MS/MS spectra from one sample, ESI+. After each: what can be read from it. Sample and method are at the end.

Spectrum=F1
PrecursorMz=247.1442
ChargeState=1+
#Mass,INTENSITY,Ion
247.1439,0.567,C14H19N2O2+ (precursor)
229.1337,1.000,C14H17N2O+ (loss of H2O)
Interpretation: Composition C14H19N2O2+; not identified further. Confidence 1.00. tR 5.6 min.

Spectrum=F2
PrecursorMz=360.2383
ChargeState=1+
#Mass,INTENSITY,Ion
360.2384,1.000,C18H34NO6+ (precursor)
342.2278,0.094,C18H32NO5+ (loss of H2O)
324.2171,0.046,C18H30NO4+ (loss of 2 H2O)
288.1806,0.174,C14H26NO5+ (loss of C4H8O)
270.1704,0.076,C14H24NO4+ (loss of C4H10O2)
252.1595,0.052,
244.1546,0.034,C12H22NO4+
234.1489,0.028,
226.1439,0.034,C12H20NO3+
202.1440,0.031,C10H20NO3+
174.1127,0.660,C8H16NO3+
172.1335,0.030,C9H18NO2+
156.1022,0.220,C8H14NO2+
138.0915,0.040,C8H12NO+
130.0865,0.066,C6H12NO2+
114.0917,0.034,C6H12NO+
100.0764,0.038,C5H10NO+
88.0763,0.378,C4H10NO+
Interpretation: Ion C18H34NO6+, likely [M+H]+ of C18H33NO6; structure open. Confidence 0.87. tR 5.7 min.

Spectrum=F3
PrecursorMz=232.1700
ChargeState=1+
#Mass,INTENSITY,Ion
232.1697,1.000,C15H22NO+ (precursor)
214.1592,0.208,C15H20N+ (loss of H2O)
186.1279,0.400,C13H16N+ (loss of C2H6O)
172.1121,0.017,C12H14N+ (loss of C3H8O)
134.0968,0.047,C9H12N+ (loss of C6H10O)
Interpretation: Ion C15H22NO+, likely [M+H]+ of C15H21NO; structure open. Confidence 0.89. tR 5.8 min.

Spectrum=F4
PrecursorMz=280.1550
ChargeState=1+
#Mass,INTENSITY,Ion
280.1539,1.000,C15H22NO4+ (precursor)
262.1797,0.017,
262.1437,0.061,C15H20NO3+ (loss of H2O)
234.1485,0.015,
150.1279,0.340,C10H16N+
85.0291,0.071,C4H5O2+
Interpretation: Composition C15H22NO4+; not identified further. Confidence 0.99. tR 5.8 min.

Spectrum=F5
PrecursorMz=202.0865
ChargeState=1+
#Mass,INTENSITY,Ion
202.0867,1.000,C12H12NO2+ (precursor)
188.0381,0.059,
179.0185,0.040,
174.1278,0.023,
174.0917,0.101,C11H12NO+ (loss of CO)
174.0551,0.035,C10H8NO2+ (loss of C2H4)
170.0605,0.079,C11H8NO+ (loss of CH4O)
160.0758,0.578,C10H10NO+ (loss of C2H2O)
143.0733,0.037,
142.0655,0.039,C10H8N+ (loss of C2H4O2)
Interpretation: Composition C12H12NO2+; not identified further. Class: Indoles and derivatives. Confidence 1.00. tR 5.8 min.

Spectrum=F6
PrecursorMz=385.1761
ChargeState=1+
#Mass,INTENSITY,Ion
385.1757,1.000,C21H25N2O5+ (precursor)
339.1696,0.041,
303.3347,0.137,
242.1177,0.621,C15H16NO2+
218.0182,0.133,
Interpretation: Composition C21H25N2O5+; not identified further. Confidence 0.93. tR 5.8 min.
Structure candidates for C21H24N2O5 [M+H]+, most likely first: 0.11 CC1OCC(=O)C1NC(=O)C1(NC(=O)c2cc3ccccc3o2)CCCCC1; 0.03 CC(=O)Oc1ccccc1C1=CC(=O)N(C(C)=O)C2CCCCC2N1C(C)=O; 0.86 something else

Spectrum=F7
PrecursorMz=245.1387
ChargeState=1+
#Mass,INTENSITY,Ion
245.1394,1.000,C12H21O5+ (precursor)
227.1282,0.108,
189.1123,0.718,C9H17O4+ (loss of C3H4O)
171.1017,0.063,C9H15O3+ (loss of C3H6O2)
153.0913,0.062,C9H13O2+ (loss of C3H8O3)
143.1067,0.046,
135.0806,0.047,C9H11O+
125.0964,0.578,C8H13O+
107.0860,0.128,C8H11+
97.1017,0.360,C7H13+
83.0862,0.108,C6H11+
79.0549,0.032,C6H7+
67.0549,0.045,C5H7+
57.0342,0.043,C3H5O+
55.0551,0.060,C4H7+
Interpretation: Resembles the [M+H]+ spectrum of Diethyl 2-methyl-3-oxosuccinate (CCOC(=O)C(=O)C(C)C(=O)OCC, m/z 203.0914); the precursor differs by +C3H6. Ion C12H21O5+, neutral C12H20O5. The formula is firmer than the structure. tR 5.9 min.

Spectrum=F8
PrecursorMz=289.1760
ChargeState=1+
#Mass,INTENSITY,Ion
289.1770,0.187,C13H25N2O5+ (precursor)
272.1494,0.202,C13H22NO5+ (loss of NH3)
263.1361,0.066,
244.1318,0.047,
235.1909,0.063,
221.1023,0.059,
212.1281,0.132,C11H18NO3+ (loss of C2H7NO2)
184.1331,0.062,C10H18NO2+
155.8596,0.054,
146.1176,0.949,C7H16NO2+
144.8307,0.059,
144.0656,0.171,C6H10NO3+
86.0971,1.000,C5H12N+
84.0450,0.154,C4H6NO+
71.9827,0.045,
51.0797,0.054,
Interpretation: Ion C13H25N2O5+, likely [M+H]+ of C13H24N2O5; structure open. Confidence 0.98. tR 6.0 min.
Structure candidates for C13H24N2O5 [M+H]+, most likely first: 0.13 COC(=O)C(N)CCC(=O)NC(CC(C)C)C(=O)OC (in silico); 0.87 something else

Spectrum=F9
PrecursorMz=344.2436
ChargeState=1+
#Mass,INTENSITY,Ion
344.2464,1.000,C18H34NO5+ (precursor)
330.0771,0.048,
326.2324,0.103,C18H32NO4+ (loss of H2O)
326.1754,0.063,
308.2226,0.080,C18H30NO3+ (loss of 2 H2O)
303.3381,0.119,
290.2121,0.064,C18H28NO2+ (loss of 3 H2O)
282.2067,0.056,C16H28NO3+ (loss of C2H6O2)
272.1860,0.073,C14H26NO4+ (loss of C4H8O)
268.1912,0.074,C15H26NO3+ (loss of C3H8O2)
254.1751,0.138,C14H24NO3+ (loss of C4H10O2)
228.1597,0.218,C12H22NO3+
225.1484,0.068,C13H21O3+
221.9680,0.093,
212.1649,0.208,C12H22NO2+
210.1492,0.117,C12H20NO2+
158.1177,0.245,C8H16NO2+
140.1072,0.139,C8H14NO+
Interpretation: Ion C18H34NO5+, likely [M+H]+ of C18H33NO5; structure open. Confidence 0.84. tR 6.1 min.

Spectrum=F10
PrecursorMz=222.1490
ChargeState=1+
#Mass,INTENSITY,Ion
222.1491,1.000,C13H20NO2+ (precursor)
204.1385,0.250,C13H18NO+ (loss of H2O)
190.1227,0.142,C12H16NO+ (loss of CH4O)
178.1228,0.022,C11H16NO+ (loss of C2H4O)
176.1436,0.013,C12H18N+ (loss of CH2O2)
163.0392,0.015,
162.1278,0.021,C11H16N+ (loss of C2H4O2)
119.0494,0.012,C8H7O+
Interpretation: Composition C13H20NO2+; not identified further. Confidence 0.99. tR 6.1 min.

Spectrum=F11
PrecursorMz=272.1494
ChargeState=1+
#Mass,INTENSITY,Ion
272.1495,1.000,C13H22NO5+ (precursor)
212.1283,0.696,C11H18NO3+ (loss of C2H4O2)
183.1018,0.268,C10H15O3+ (loss of C3H7NO2)
156.0657,0.243,C7H10NO3+
144.0657,0.031,C6H10NO3+
97.0654,0.032,C6H9O+
69.0706,0.092,C5H9+
Interpretation: Ion formula probably C13H22NO5+. Confidence 0.80. tR 6.1 min.

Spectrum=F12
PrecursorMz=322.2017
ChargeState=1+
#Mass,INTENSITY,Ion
322.2009,1.000,C18H28NO4+ (precursor)
304.1907,0.247,C18H26NO3+ (loss of H2O)
304.1538,0.015,
303.3436,0.018,
299.0621,0.176,
286.1804,0.143,C18H24NO2+ (loss of 2 H2O)
283.0303,0.022,
276.1960,0.037,C17H26NO2+ (loss of CH2O2)
268.1695,0.016,C18H22NO+ (loss of 3 H2O)
258.1851,0.015,
194.1541,0.055,C12H20NO+
192.1386,0.109,C12H18NO+
164.1068,0.012,C10H14NO+
150.0916,0.067,C9H12NO+
136.0758,0.013,C8H10NO+
136.0618,0.014,C4H10NO4+
133.0883,0.015,
120.0810,0.016,C8H10N+
Interpretation: Composition C18H28NO4+; not identified further. Confidence 0.93. tR 6.1 min.

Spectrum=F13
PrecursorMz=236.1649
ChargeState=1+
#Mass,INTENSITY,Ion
236.1647,1.000,C14H22NO2+ (precursor)
218.1541,0.156,C14H20NO+ (loss of H2O)
218.1179,0.006,
213.0118,0.016,
190.1591,0.016,C13H20N+ (loss of CH2O2)
190.1228,0.006,C12H16NO+ (loss of C2H6O)
150.1279,0.008,C10H16N+ (loss of C4H6O2)
122.0968,0.007,C8H12N+
Interpretation: Ion C14H22NO2+, likely [M+H]+ of C14H21NO2; structure open. Class: Pyridines and derivatives. Confidence 0.96. tR 6.2 min.

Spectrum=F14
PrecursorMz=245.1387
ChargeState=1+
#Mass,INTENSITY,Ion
245.1389,1.000,C12H21O5+ (precursor)
227.1278,0.084,
189.1123,0.796,C9H17O4+ (loss of C3H4O)
171.1017,0.056,C9H15O3+ (loss of C3H6O2)
153.0912,0.049,C9H13O2+ (loss of C3H8O3)
143.1069,0.048,
135.0806,0.054,C9H11O+
125.0964,0.660,C8H13O+
107.0860,0.110,C8H11+
97.1018,0.400,C7H13+
83.0862,0.113,C6H11+
81.0706,0.038,C6H9+
67.0549,0.049,C5H7+
57.0343,0.062,C3H5O+
55.0550,0.058,C4H7+
Interpretation: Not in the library, but it fragments like Diethyl 2-methyl-3-oxosuccinate (CCOC(=O)C(=O)C(C)C(=O)OCC) offset by +42.0470 = +C3H6. So [M+H]+ of C12H20O5. The scaffold is a hypothesis. tR 6.3 min.

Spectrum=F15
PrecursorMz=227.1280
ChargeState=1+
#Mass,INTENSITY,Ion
227.1282,1.000,C12H19O4+ (precursor)
189.1122,0.238,C9H17O4+ (loss of C3H2)
171.1014,0.023,C9H15O3+ (loss of C3H4O)
153.0912,0.019,C9H13O2+ (loss of C3H6O2)
143.1068,0.023,C8H15O2+ (loss of C4H4O2)
135.0806,0.030,C9H11O+ (loss of C3H8O3)
125.0964,0.272,C8H13O+
117.0704,0.011,C9H9+
109.1017,0.033,C8H13+
107.0859,0.048,C8H11+
97.1017,0.158,C7H13+
93.0704,0.016,C7H9+
83.0862,0.028,C6H11+
81.0706,0.021,C6H9+
79.0549,0.023,C6H7+
69.0343,0.013,C4H5O+
67.0550,0.051,C5H7+
55.0550,0.020,C4H7+
Interpretation: Composition C12H19O4+; not identified further. Confidence 1.00. tR 6.3 min.

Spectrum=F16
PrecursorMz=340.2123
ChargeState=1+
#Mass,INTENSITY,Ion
340.2120,1.000,C18H30NO5+ (precursor)
322.2013,0.295,C18H28NO4+ (loss of H2O)
304.1908,0.317,C18H26NO3+ (loss of 2 H2O)
286.1801,0.027,C18H24NO2+ (loss of 3 H2O)
280.1544,0.014,C15H22NO4+ (loss of C3H8O)
276.1959,0.033,C17H26NO2+ (loss of CH2O2 + H2O)
264.1595,0.053,C15H22NO3+ (loss of C3H8O2)
246.1488,0.020,C15H20NO2+ (loss of C3H10O3)
234.1494,0.013,C14H20NO2+
Interpretation: Ion C18H30NO5+, likely [M+H]+ of C18H29NO5; structure open. Confidence 0.97. tR 6.3 min.

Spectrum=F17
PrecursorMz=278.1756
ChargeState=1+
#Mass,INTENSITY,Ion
278.1749,1.000,C16H24NO3+ (precursor)
263.9984,0.014,
260.1987,0.008,
260.1646,0.203,C16H22NO2+ (loss of H2O)
260.1279,0.013,
242.1539,0.076,C16H20NO+ (loss of 2 H2O)
238.0193,0.009,
230.2114,0.024,
118.0655,0.011,C8H8N+
94.0658,0.009,C6H8N+
Interpretation: Ion C16H24NO3+, likely [M+H]+ of C16H23NO3; structure open. Confidence 0.90. tR 6.3 min.
Structure candidates for C16H23NO3 [M+H]+, most likely first: 0.15 10-anilino-10-oxodecanoic acid, O=C(O)CCCCCCCCC(=O)Nc1ccccc1; 0.85 something else

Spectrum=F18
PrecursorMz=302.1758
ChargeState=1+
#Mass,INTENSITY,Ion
302.1750,1.000,C18H24NO3+ (precursor)
284.1645,0.148,C18H22NO2+ (loss of H2O)
279.0457,0.011,
274.1803,0.016,C17H24NO2+ (loss of CO)
260.1642,0.008,
246.1126,0.161,C14H16NO3+ (loss of C4H8)
244.1331,0.010,C15H18NO2+ (loss of C3H6O)
242.1542,0.029,C16H20NO+ (loss of C2H4O2)
222.8811,0.007,
218.1176,0.028,C13H16NO2+ (loss of C5H8O)
216.1018,0.014,C13H14NO2+ (loss of C5H10O)
204.1018,0.012,C12H14NO2+ (loss of C6H10O)
186.0915,0.010,C12H12NO+
176.1071,0.009,C11H14NO+
161.0961,0.023,C11H13O+
158.0970,0.009,C11H12N+
150.0551,0.052,C8H8NO2+
124.0760,0.032,C7H10NO+
Interpretation: Ion C18H24NO3+, likely [M+H]+ of C18H23NO3; structure open. Confidence 0.95. tR 6.4 min.

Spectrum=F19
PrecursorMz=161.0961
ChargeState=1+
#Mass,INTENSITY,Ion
161.0964,1.000,C11H13O+ (precursor)
146.0727,0.039,
143.0856,0.037,C11H11+ (loss of H2O)
137.9870,0.066,
133.1015,0.534,C10H13+ (loss of CO)
133.0651,0.022,C9H9O+ (loss of C2H4)
131.0858,0.027,C10H11+ (loss of CH2O)
119.0859,0.035,C9H11+ (loss of C2H2O)
105.0704,0.169,C8H9+ (loss of C3H4O)
91.0548,0.038,C7H7+ (loss of C4H6O)
Interpretation: Composition C11H13O+; not identified further. May be an in-source fragment. Confidence 1.00. tR 6.4 min.

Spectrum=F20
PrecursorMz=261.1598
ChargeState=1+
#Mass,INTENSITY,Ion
261.1599,0.544,C15H21N2O2+ (precursor)
229.1338,1.000,C14H17N2O+ (loss of CH4O)
Interpretation: Ion C15H21N2O2+, likely [M+H]+ of C15H20N2O2; structure open. Confidence 0.74. tR 6.4 min.

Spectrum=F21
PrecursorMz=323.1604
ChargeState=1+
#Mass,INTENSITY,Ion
306.1330,0.135,
305.9179,0.049,
305.1360,0.377,
303.6986,0.047,
303.3461,0.092,
303.3281,0.067,
297.3308,0.050,
246.1130,0.054,C14H16NO3+ (loss of C2H7NO2)
243.8698,0.045,
223.0072,0.068,
201.9818,0.049,
180.1020,1.000,C10H14NO2+
163.0753,0.076,C10H11O2+
144.0657,0.054,C6H10NO3+
120.0811,0.914,C8H10N+
84.0449,0.083,C4H6NO+
Interpretation: Ion C16H23N2O5+, likely [M+H]+ of C16H22N2O5; structure open. Confidence 0.95. tR 6.4 min.
Structure candidates for C16H22N2O5 [M+H]+, most likely first: 0.19 COC(=O)C(N)CCC(=O)NC(Cc1ccccc1)C(=O)OC (in silico); 0.81 something else

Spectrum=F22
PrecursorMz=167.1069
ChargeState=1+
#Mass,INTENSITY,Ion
167.1069,1.000,C10H15O2+ (precursor)
149.0964,0.585,C10H13O+ (loss of H2O)
149.0599,0.078,
144.9662,0.036,
143.9750,0.135,
143.9673,0.064,
139.0757,0.077,C8H11O2+ (loss of C2H4)
131.0857,0.044,C10H11+ (loss of 2 H2O)
125.9644,0.065,
125.0598,0.066,C7H9O2+ (loss of C3H6)
121.1015,0.148,C9H13+ (loss of CH2O2)
121.0651,0.064,C8H9O+ (loss of C2H6O)
109.0652,0.076,C7H9O+ (loss of C3H6O)
107.0861,0.398,C8H11+ (loss of C2H4O2)
102.9487,0.035,
97.0652,0.044,C6H9O+ (loss of C4H6O)
93.0706,0.054,C7H9+ (loss of C3H6O2)
81.0705,0.037,C6H9+ (loss of C4H6O2)
Interpretation: Composition C10H15O2+; not identified further. Confidence 1.00. tR 6.5 min.

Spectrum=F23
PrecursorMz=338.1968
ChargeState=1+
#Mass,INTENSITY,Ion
338.1960,1.000,C18H28NO5+ (precursor)
320.1860,0.300,C18H26NO4+ (loss of H2O)
303.3266,0.028,
302.1751,0.428,C18H24NO3+ (loss of 2 H2O)
292.1909,0.024,C17H26NO3+ (loss of CH2O2)
284.1651,0.032,C18H22NO2+ (loss of 3 H2O)
274.1801,0.030,C17H24NO2+ (loss of CH2O2 + H2O)
194.1179,0.021,C11H16NO2+
178.0863,0.019,C10H12NO2+
176.0703,0.018,C10H10NO2+
164.0708,0.019,C9H10NO2+
152.0705,0.071,C8H10NO2+
150.0914,0.023,C9H12NO+
Interpretation: Ion C18H28NO5+, likely [M+H]+ of C18H27NO5; structure open. Confidence 0.73. tR 6.5 min.

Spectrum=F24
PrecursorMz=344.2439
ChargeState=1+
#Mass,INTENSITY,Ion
344.2433,1.000,C18H34NO5+ (precursor)
326.2322,0.136,
308.2222,0.148,C18H30NO3+ (loss of 2 H2O)
303.3438,0.162,
290.2122,0.050,C18H28NO2+ (loss of 3 H2O)
286.2006,0.083,
282.2067,0.050,C16H28NO3+ (loss of C2H6O2)
268.1915,0.040,C15H26NO3+ (loss of C3H8O2)
244.1677,0.048,
244.1549,0.241,C12H22NO4+
218.7534,0.095,
208.1335,0.061,
172.1335,0.099,C9H18NO2+
158.1177,0.983,C8H16NO2+
154.1227,0.042,C9H16NO+
140.1069,0.046,C8H14NO+
114.0920,0.079,C6H12NO+
86.0972,0.150,C5H12N+
Interpretation: Composition C18H34NO5+; not identified further. Confidence 0.99. tR 6.5 min.

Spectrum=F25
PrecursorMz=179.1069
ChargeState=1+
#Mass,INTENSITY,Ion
179.1068,1.000,C11H15O2+ (precursor)
161.0962,0.090,C11H13O+ (loss of H2O)
155.9692,0.009,
151.1119,0.020,C10H15O+ (loss of CO)
146.9614,0.020,
137.0962,0.013,C9H13O+ (loss of C2H2O)
137.0595,0.013,C8H9O2+ (loss of C3H6)
135.1170,0.012,C10H15+ (loss of CO2)
133.1013,0.152,C10H13+ (loss of CH2O2)
123.0806,0.009,C8H11O+ (loss of C3H4O)
123.0443,0.015,C7H7O2+ (loss of C4H8)
121.1015,0.009,C9H13+ (loss of C2H2O2)
121.0651,0.012,C8H9O+ (loss of C3H6O)
119.0859,0.019,C9H11+ (loss of C2H4O2)
107.0860,0.085,C8H11+ (loss of C3H4O2)
105.0704,0.019,C8H9+ (loss of C3H6O2)
93.0705,0.029,C7H9+ (loss of C4H6O2)
91.0548,0.013,C7H7+ (loss of C4H8O2)
Interpretation: Composition C11H15O2+; not identified further. Confidence 1.00. tR 6.6 min.

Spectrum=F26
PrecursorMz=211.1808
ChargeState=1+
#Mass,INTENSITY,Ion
211.1805,1.000,C12H23N2O+ (precursor)
193.1700,0.960,C12H21N2+ (loss of H2O)
109.0764,0.146,C6H9N2+
Interpretation: Ion C12H23N2O+, likely [M+H]+ of C12H22N2O; structure open. Confidence 0.82. tR 6.6 min.

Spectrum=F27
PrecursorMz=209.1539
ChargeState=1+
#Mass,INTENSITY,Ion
209.1537,1.000,C13H21O2+ (precursor)
203.9392,0.033,
191.1541,0.037,
191.1434,0.063,C13H19O+ (loss of H2O)
191.1182,0.029,
191.1069,0.050,
191.0703,0.096,
167.0701,0.094,
163.1120,0.033,C11H15O+ (loss of C2H6O)
163.0751,0.087,
151.1119,0.072,C10H15O+ (loss of C3H6O)
149.0962,0.064,C10H13O+ (loss of C3H8O)
149.0599,0.033,
135.0804,0.030,C9H11O+ (loss of C4H10O)
123.0807,0.102,C8H11O+ (loss of C5H10O)
107.0860,0.045,C8H11+
95.0861,0.029,C7H11+
93.0702,0.033,C7H9+
Interpretation: Composition C13H21O2+; not identified further. Confidence 0.98. tR 6.7 min.
Structure candidates for C13H20O2 [M+H]+, most likely first: 0.14 2,5,5,8a-tetramethyl-2,3,4,4a-tetrahydrochromen-6-one, CC1CCC2C(C)(C=CC(=O)C2(C)C)O1; 0.08 CC1CC=C2C(C)(C)CC(=O)CC2(C)O1; 0.05 CC(C)C12CCC(=O)C=C1CCCC2O; 0.73 something else

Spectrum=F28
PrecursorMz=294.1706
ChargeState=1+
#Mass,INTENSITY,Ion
294.1701,1.000,C16H24NO4+ (precursor)
276.1961,0.031,
276.1596,0.053,C16H22NO3+ (loss of H2O)
262.1443,0.019,C15H20NO3+ (loss of CH4O)
164.1434,0.022,C11H18N+
150.1279,0.260,C10H16N+
145.0497,0.329,C6H9O4+
113.0238,0.016,C5H5O3+
99.0446,0.019,C5H7O2+
85.0291,0.033,C4H5O2+
Interpretation: Ion formula probably C16H24NO4+. Confidence 0.81. tR 6.8 min.

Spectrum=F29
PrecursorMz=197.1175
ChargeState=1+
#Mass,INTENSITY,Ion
197.1174,1.000,C11H17O3+ (precursor)
179.1068,0.875,C11H15O2+ (loss of H2O)
161.0962,0.227,C11H13O+ (loss of 2 H2O)
135.1170,0.362,C10H15+ (loss of CH2O3)
133.1013,0.226,C10H13+ (loss of CH2O2 + H2O)
107.0859,0.194,C8H11+ (loss of C3H6O3)
93.0704,0.049,C7H9+
Interpretation: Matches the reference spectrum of Loliolide. Formula C11H16O3, ion [M+H]+, structure CC1(C)CC(O)CC2(C)OC(=O)C=C12. tR 6.8 min.

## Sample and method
Listed for the study as a whole: Synechococcus, environmental samples
Instrument: Orbitrap QExactive HF
Study design: Interlaboratory comparison of LC-MS/MS analysis of marine dissolved organic matter and algal extracts. Samples include algal extract, a marine DOM mixture, and their mixtures at different ratios, with blanks and QC.
Preparation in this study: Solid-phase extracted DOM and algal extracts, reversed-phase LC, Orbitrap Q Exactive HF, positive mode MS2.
Material: algal extract
Data set: DOM Interlab-LCMS 2021 - lab15
Repository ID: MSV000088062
